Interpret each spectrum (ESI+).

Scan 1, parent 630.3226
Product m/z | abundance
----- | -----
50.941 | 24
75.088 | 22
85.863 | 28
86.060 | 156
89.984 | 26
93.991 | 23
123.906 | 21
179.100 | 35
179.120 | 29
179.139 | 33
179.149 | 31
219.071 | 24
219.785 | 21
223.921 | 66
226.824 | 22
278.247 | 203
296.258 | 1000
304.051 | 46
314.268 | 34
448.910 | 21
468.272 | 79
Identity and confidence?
Unknown. It comes off at 755 s.

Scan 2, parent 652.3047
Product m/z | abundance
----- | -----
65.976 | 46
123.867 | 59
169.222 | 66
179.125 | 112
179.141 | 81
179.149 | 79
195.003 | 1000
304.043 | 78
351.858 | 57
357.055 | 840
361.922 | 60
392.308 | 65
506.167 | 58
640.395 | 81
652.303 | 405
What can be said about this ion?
Unknown. It comes off at 757 s.

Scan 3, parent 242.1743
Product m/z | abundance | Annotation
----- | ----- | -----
57.070 | 27 | 
58.066 | 72 | C3H8N+
67.055 | 27 | 
69.070 | 24 | 
74.024 | 198 | C2H4NO2+
84.081 | 65 | C5H10N+
85.101 | 72 | C6H13+
95.086 | 1000 | C7H11+
113.059 | 51 | C6H9O2+
113.096 | 152 | C7H13O+
130.086 | 672 | C6H12NO2+
170.154 | 37 | 
224.164 | 32 | 
242.174 | 50 | precursor
Identity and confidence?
Likely formula C13H23NO3 ([M+H]+, ion C13H24NO3+). Class: Carboxylic acids and derivatives. (p = 0.86). It comes off at 757 s.

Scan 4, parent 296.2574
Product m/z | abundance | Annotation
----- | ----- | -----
55.055 | 13 | 
67.055 | 16 | 
69.070 | 21 | 
74.063 | 12 | 
81.070 | 31 | C6H9+
86.060 | 562 | C4H8NO+
95.085 | 30 | C7H11+
98.060 | 150 | C5H8NO+
109.101 | 19 | 
278.247 | 504 | C18H32NO+ (H2O lost)
296.258 | 1000 | precursor
Annotation?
The ion is C18H34NO2+. (p = 0.99). It comes off at 755 s.

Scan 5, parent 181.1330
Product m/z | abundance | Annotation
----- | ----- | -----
68.050 | 1000 | C4H6N+
69.070 | 261 | C5H9+
70.065 | 156 | C4H8N+
85.076 | 105 | C4H9N2+ (C6H8O lost)
86.096 | 453 | C5H12N+ (C5H5NO lost)
113.071 | 587 | C5H9N2O+ (C5H8 lost)
114.091 | 34 | 
153.138 | 67 | C9H17N2+ (CO lost)
181.133 | 134 | precursor
Best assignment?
The ion is C10H17N2O+. (p = 0.97). It comes off at 757 s.

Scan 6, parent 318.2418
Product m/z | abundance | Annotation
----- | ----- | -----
62.016 | 69 | 
62.060 | 1000 | C2H8NO+
67.940 | 58 | 
77.997 | 54 | C4NO+
81.070 | 120 | C6H9+
85.868 | 76 | 
86.060 | 105 | C4H8NO+
100.868 | 53 | 
105.070 | 82 | C8H9+
123.091 | 115 | 
131.085 | 175 | C10H11+
135.089 | 73 | 
145.101 | 99 | C11H13+
147.117 | 114 | C11H15+
159.117 | 97 | C12H15+
173.132 | 92 | C13H17+
175.191 | 69 | 
179.137 | 94 | 
179.146 | 134 | 
179.155 | 69 | 
186.886 | 62 | 
215.179 | 524 | C16H23+
229.194 | 76 | C17H25+ (C3H7NO2 lost)
238.179 | 75 | C14H24NO2+ (C6H8 lost)
257.189 | 188 | C18H25O+ (C2H7NO lost)
304.040 | 104 | 
304.056 | 83 | 
318.242 | 738 | precursor
What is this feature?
Lipid: NAE 18:5 (C20H31NO2, [M+H]+). Double-bond position and branching are not determined. It comes off at 754 s.

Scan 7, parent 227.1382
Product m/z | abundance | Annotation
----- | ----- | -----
68.050 | 559 | C4H6N+
69.070 | 69 | C5H9+
70.065 | 126 | C4H8N+
85.076 | 35 | 
86.097 | 310 | C5H12N+
113.071 | 476 | C5H9N2O+
114.091 | 23 | 
132.102 | 42 | C6H14NO2+ (C5H5NO lost)
153.138 | 135 | C9H17N2+ (C2H2O3 lost)
181.133 | 1000 | C10H17N2O+ (CH2O2 lost)
227.138 | 123 | precursor
Annotation?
Likely formula C11H18N2O3 ([M+H]+, ion C11H19N2O3+). (p = 0.97). It comes off at 756 s.

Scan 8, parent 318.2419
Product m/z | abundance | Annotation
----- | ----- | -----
55.053 | 41 | C4H7+
62.060 | 1000 | C2H8NO+
67.055 | 61 | C5H7+
81.070 | 63 | C6H9+
81.906 | 46 | 
88.039 | 48 | C3H6NO2+
117.069 | 61 | C9H9+
119.086 | 46 | C9H11+
121.101 | 46 | C9H13+
123.905 | 49 | 
123.911 | 59 | 
131.085 | 69 | C10H11+
145.101 | 56 | C11H13+
147.116 | 53 | C11H15+
155.078 | 51 | 
169.213 | 54 | 
169.221 | 59 | 
173.132 | 86 | C13H17+
179.107 | 60 | C11H15O2+
179.120 | 68 | 
179.135 | 66 | 
179.144 | 97 | C12H19O+
179.153 | 55 | 
213.163 | 58 | C16H21+
215.179 | 241 | C16H23+
229.195 | 66 | C17H25+ (C3H7NO2 lost)
239.179 | 74 | C18H23+ (C2H9NO2 lost)
257.189 | 188 | C18H25O+ (C2H7NO lost)
304.050 | 70 | 
318.242 | 465 | precursor
Which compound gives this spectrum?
Lipid: NAE 18:5 (C20H31NO2, [M+H]+). It comes off at 751 s.

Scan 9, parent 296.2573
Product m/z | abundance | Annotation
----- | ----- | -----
67.055 | 13 | 
69.070 | 20 | 
74.063 | 12 | 
81.070 | 26 | C6H9+
86.060 | 511 | C4H8NO+
95.086 | 27 | C7H11+
98.060 | 121 | C5H8NO+
109.101 | 16 | 
278.247 | 444 | C18H32NO+ (H2O lost)
296.258 | 1000 | precursor
Identity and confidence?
The ion is C18H34NO2+. (p = 0.99). It comes off at 754 s.

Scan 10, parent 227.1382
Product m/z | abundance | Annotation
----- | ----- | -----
60.001 | 23 | 
68.050 | 622 | C4H6N+
69.070 | 75 | C5H9+
70.065 | 87 | C4H8N+
75.990 | 29 | 
85.076 | 31 | 
86.096 | 308 | C5H12N+
92.033 | 24 | 
113.071 | 495 | C5H9N2O+
114.091 | 38 | 
139.128 | 25 | 
153.138 | 172 | C9H17N2+ (C2H2O3 lost)
170.837 | 23 | 
179.113 | 48 | 
179.137 | 33 | 
179.146 | 30 | 
181.133 | 1000 | C10H17N2O+ (CH2O2 lost)
193.774 | 27 | 
214.216 | 27 | 
227.139 | 94 | precursor
What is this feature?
Likely formula C11H18N2O3 ([M+H]+, ion C11H19N2O3+). (p = 0.97). It comes off at 750 s.

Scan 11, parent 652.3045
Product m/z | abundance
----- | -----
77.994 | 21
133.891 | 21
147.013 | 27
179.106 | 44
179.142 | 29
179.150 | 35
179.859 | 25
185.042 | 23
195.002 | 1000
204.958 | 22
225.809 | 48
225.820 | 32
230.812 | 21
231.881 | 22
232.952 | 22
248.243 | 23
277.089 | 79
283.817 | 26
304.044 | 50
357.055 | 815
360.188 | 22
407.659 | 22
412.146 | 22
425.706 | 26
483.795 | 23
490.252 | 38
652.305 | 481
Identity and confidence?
Unknown. It comes off at 754 s.

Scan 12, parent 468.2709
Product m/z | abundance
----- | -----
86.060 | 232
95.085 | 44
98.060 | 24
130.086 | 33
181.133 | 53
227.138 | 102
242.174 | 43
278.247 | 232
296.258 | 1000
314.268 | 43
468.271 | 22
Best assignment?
No annotation. It comes off at 758 s.

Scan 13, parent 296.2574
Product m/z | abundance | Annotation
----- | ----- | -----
67.055 | 19 | 
69.070 | 20 | 
74.063 | 11 | 
81.070 | 27 | C6H9+
86.060 | 565 | C4H8NO+
95.085 | 35 | C7H11+
98.060 | 136 | C5H8NO+
109.101 | 17 | 
278.247 | 520 | C18H32NO+ (H2O lost)
296.258 | 1000 | precursor
Which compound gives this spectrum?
The ion is C18H34NO2+. (p = 0.99). It comes off at 752 s.

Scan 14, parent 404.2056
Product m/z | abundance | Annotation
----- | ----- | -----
55.005 | 21 | 
69.034 | 113 | C4H5O+
85.029 | 21 | 
93.070 | 26 | 
93.986 | 23 | 
105.070 | 1000 | C8H9+
106.107 | 24 | 
107.950 | 20 | 
110.931 | 22 | 
111.044 | 28 | 
119.049 | 58 | C8H7O+
121.064 | 372 | C8H9O+
129.054 | 56 | C6H9O3+
147.065 | 49 | C6H11O4+
164.166 | 24 | 
179.144 | 29 | 
179.153 | 43 | 
179.848 | 25 | 
206.957 | 28 | 
226.169 | 35 | 
266.797 | 25 | 
267.122 | 77 | C14H19O5+
304.047 | 40 | 
387.179 | 156 | C22H27O6+ (NH3 lost)
398.731 | 25 | 
402.199 | 22 | 
Annotation?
Likely formula C22H26O6 ([M+NH4]+, ion C22H30NO6+). (p = 0.94). It comes off at 758 s.
Chance of each structure for C22H26O6 [M+NH4]+: Cc1ccc(C2OC3COC(c4ccc(C)cc4)OC3C(C(O)CO)O2)cc1 (47%) | Cc1ccc(C2OCC(C(O)C(O)C3COC(c4ccc(C)cc4)O3)O2)cc1 (9%) | Cc1ccccc1C1OC2COC(c3ccccc3C)OC2C(C(O)CO)O1 (4%) | Cc1ccc(C2OCC(C3OC(c4ccc(C)cc4)OC3C(O)CO)O2)cc1 (3%) | not listed (37%)

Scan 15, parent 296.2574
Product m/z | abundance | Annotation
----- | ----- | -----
55.055 | 11 | 
62.060 | 19 | 
67.055 | 39 | C5H7+
69.070 | 26 | C5H9+
74.063 | 12 | 
81.070 | 45 | C6H9+
83.086 | 17 | 
86.060 | 557 | C4H8NO+
95.085 | 46 | C7H11+
97.101 | 13 | 
98.060 | 105 | C5H8NO+
109.101 | 24 | C8H13+
112.075 | 12 | 
123.116 | 11 | 
278.247 | 473 | C18H32NO+ (H2O lost)
296.258 | 1000 | precursor
What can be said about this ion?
The ion is C18H34NO2+. (p = 0.99). It comes off at 758 s.

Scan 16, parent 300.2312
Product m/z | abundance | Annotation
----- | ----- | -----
53.906 | 17 | 
55.055 | 27 | C4H7+
62.060 | 32 | C2H8NO+
67.055 | 121 | C5H7+
69.070 | 36 | C5H9+
72.045 | 56 | C3H6NO+
75.987 | 17 | 
79.055 | 69 | C6H7+
81.070 | 58 | C6H9+
83.086 | 23 | C6H11+
85.863 | 17 | 
86.060 | 36 | C4H8NO+
91.054 | 83 | C7H7+
93.070 | 64 | C7H9+
95.086 | 41 | C7H11+
98.060 | 157 | C5H8NO+
105.070 | 53 | C8H9+
107.085 | 44 | C8H11+
112.075 | 25 | C6H10NO+
119.085 | 23 | C9H11+
121.101 | 28 | C9H13+
124.075 | 143 | C7H10NO+
131.085 | 34 | C10H11+
133.101 | 26 | C10H13+
135.117 | 23 | C10H15+
138.091 | 24 | C8H12NO+
145.101 | 31 | C11H13+
150.090 | 24 | C9H12NO+
169.214 | 22 | 
179.103 | 36 | 
179.142 | 37 | C12H19O+
207.215 | 18 | 
215.179 | 44 | C16H23+ (C4H7NO lost)
282.242 | 26 | 
290.729 | 21 | 
300.232 | 1000 | precursor
Best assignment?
The ion is C20H30NO+. (p = 0.93). It comes off at 756 s.

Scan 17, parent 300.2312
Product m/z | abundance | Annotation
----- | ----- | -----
55.055 | 30 | C4H7+
62.060 | 166 | C2H8NO+
67.055 | 120 | C5H7+
69.070 | 53 | C5H9+
72.045 | 61 | C3H6NO+
79.054 | 116 | C6H7+
81.034 | 17 | C5H5O+
81.070 | 76 | C6H9+
86.060 | 47 | C4H8NO+
91.054 | 92 | C7H7+
93.070 | 107 | C7H9+
95.086 | 112 | C7H11+
98.060 | 194 | C5H8NO+
105.070 | 77 | C8H9+
107.085 | 65 | C8H11+
117.070 | 35 | C9H9+
119.085 | 58 | C9H11+
121.101 | 45 | C9H13+
123.910 | 22 | 
124.075 | 207 | C7H10NO+
129.849 | 17 | 
131.085 | 39 | C10H11+
133.101 | 69 | C10H13+
136.075 | 21 | C8H10NO+
138.091 | 28 | C8H12NO+
145.101 | 44 | C11H13+
150.091 | 21 | C9H12NO+
159.117 | 25 | C12H15+
179.102 | 30 | 
179.132 | 32 | 
179.141 | 38 | 
179.150 | 19 | 
215.179 | 26 | C16H23+ (C4H7NO lost)
227.221 | 25 | 
282.242 | 87 | 
300.231 | 1000 | precursor
Which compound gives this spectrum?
The ion is C20H30NO+. (p = 0.93). It comes off at 753 s.

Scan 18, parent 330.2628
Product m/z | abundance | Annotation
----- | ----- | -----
60.081 | 139 | C3H10N+
62.060 | 108 | C2H8NO+
71.086 | 56 | C5H11+
83.082 | 38 | 
85.029 | 1000 | C4H5O2+
85.101 | 44 | C6H13+
123.859 | 48 | 
180.111 | 47 | 
188.866 | 45 | 
241.828 | 42 | 
271.189 | 131 | C15H27O4+ (C3H9N lost)
304.045 | 48 | 
312.253 | 46 | C18H34NO3+ (H2O lost)
330.263 | 596 | precursor
What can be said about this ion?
Fragments are those of a acylcarnitine. Mass fits CAR 11:0, C18H35NO4, as [M+H]+. It comes off at 756 s.

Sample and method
Study design: Untargeted comparative metabolomics of C. elegans wild type and hacl-1 alpha-oxidation mutants, including citronellic acid supplementation and cyclopropane-lipid-deficient bacterial diet. These runs are pooled samples used for MS/MS acquisition.
Run type: pooled QC
Method: positive ionization, MS/MS, C18 HPLC-HRMS
Study: Comparative metabolomics with Metaboseek reveals functions of peroxisomal alpha-oxidation in C. elegans
